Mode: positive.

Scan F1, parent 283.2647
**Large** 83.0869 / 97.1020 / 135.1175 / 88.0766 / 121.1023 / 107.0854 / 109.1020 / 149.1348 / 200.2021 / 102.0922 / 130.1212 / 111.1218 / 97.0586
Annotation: Ion formula C18H35O2+; adduct and structure open. RT 8.5 min.

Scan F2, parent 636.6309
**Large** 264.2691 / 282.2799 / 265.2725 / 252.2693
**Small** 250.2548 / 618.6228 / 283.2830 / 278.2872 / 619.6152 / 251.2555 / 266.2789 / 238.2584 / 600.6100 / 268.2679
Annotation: Level 3: Cer 18:1;O2/23:0 | C41H81NO3 | [M+H]+. RT 10.4 min.

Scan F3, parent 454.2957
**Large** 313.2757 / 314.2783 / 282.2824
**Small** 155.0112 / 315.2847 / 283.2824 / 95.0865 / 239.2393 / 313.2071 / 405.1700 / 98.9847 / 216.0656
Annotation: Lipid: LPE 16:0 (C21H44NO7P, [M+H]+). RT 6.5 min.

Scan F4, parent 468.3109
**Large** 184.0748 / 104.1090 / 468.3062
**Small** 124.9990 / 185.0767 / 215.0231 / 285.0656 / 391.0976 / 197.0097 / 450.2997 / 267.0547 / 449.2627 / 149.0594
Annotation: Ion formula C22H47NO7P+; adduct and structure open. RT 5.9 min.

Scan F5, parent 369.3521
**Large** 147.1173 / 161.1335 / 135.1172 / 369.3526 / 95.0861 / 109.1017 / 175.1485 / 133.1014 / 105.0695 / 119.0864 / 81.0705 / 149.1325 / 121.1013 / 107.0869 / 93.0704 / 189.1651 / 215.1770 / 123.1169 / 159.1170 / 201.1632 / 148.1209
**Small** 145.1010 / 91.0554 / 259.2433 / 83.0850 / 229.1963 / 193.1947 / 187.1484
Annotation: Ion formula C27H45+; adduct and structure open. RT 10.5 min.

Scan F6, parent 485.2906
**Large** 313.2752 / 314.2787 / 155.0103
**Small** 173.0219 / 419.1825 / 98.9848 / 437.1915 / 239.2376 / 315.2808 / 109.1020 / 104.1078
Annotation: LPG 16:0, C22H45O9P, [M+H]+ (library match). RT 6.7 min.

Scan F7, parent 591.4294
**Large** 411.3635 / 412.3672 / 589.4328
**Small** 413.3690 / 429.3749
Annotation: C35H59O7+; most likely C35H58O7 as [M+H]+. No structure assigned. RT 8.0 min.
Possible structures for C35H58O7 [M+H]+ (probability): CCC(CCC(C)C1CCC2C3C(=O)C=C4CC(OC5OC(CO)C(O)C(O)C5O)CCC4(C)C3CCC12C)C(C)C 0.47; other 0.53

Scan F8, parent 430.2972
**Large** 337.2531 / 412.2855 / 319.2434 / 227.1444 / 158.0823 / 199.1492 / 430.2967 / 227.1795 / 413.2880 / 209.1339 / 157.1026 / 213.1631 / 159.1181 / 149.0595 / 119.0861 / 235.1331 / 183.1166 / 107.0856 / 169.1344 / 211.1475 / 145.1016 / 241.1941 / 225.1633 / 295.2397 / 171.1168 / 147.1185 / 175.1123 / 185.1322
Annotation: Ion formula C26H40NO4+; adduct and structure open. Class: Steroids and steroid derivatives. RT 4.8 min.

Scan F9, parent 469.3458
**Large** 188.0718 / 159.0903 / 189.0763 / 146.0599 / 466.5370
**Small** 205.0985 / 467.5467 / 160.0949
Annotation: C29H44N2O3, seen as [M+H]+: FA 18:1 amide of tryptophan. RT 8.2 min.

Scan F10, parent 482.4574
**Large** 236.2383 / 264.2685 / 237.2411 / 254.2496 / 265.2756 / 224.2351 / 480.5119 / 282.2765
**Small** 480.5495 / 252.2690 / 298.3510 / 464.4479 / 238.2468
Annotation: C30H60NO3+; most likely C30H59NO3 as [M+H]+. No structure assigned. RT 9.7 min.

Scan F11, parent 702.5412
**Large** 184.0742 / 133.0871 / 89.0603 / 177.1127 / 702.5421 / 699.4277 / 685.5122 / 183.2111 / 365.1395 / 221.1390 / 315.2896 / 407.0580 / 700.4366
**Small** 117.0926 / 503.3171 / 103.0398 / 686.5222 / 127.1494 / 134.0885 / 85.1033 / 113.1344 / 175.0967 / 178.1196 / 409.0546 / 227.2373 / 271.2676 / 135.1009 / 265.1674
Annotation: Level 4: C39H77NO7P+. RT 7.5 min.

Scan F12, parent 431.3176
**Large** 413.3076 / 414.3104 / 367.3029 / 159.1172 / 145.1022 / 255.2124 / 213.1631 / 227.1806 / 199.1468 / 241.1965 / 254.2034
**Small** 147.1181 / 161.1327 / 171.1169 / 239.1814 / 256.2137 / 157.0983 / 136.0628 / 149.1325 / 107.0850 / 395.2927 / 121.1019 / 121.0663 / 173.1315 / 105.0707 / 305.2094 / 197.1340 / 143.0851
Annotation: Ion formula C27H43O4+; adduct and structure open. RT 5.5 min.

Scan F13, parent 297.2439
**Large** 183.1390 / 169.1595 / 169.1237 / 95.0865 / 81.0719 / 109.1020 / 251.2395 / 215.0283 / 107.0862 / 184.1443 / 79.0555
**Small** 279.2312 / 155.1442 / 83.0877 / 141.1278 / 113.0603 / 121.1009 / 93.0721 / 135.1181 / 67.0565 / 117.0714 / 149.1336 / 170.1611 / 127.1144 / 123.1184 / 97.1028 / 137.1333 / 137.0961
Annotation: Ion formula C18H33O3+; adduct and structure open. RT 7.0 min.

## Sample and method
Organism: Homo sapiens
Acquired on: maXis
Preparation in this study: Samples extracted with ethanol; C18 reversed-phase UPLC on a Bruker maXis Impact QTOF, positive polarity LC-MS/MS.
Method: C18 RP-UPLC maXis Impact positive mode
Clinical group: healthy late preterm infant
Material: feces
Keywords: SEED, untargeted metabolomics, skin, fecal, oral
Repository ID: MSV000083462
